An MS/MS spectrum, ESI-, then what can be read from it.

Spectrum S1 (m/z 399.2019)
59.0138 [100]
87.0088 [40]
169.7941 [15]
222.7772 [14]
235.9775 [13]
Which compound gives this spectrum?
Composition C20H31O8-; not identified further. (p = 0.93). tR 0.9 min. Energy setting: 30.
Fragment ions: 59.0138 C2H3O2-; 87.0088 C3H3O3-

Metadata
Sample origin: Caenorhabditis elegans
Mass spectrometer: Thermo Orbitrap ID-X Tribrid
Sample: method: negative mode lipidomics, C18; medium: NGM plates with OP50, 51 mM NaCl; material: whole worms (day 1 adults); time: day 1 adult; genotype: osm-8(dr170) mutant; sample source: C.Elegans tissue
Project: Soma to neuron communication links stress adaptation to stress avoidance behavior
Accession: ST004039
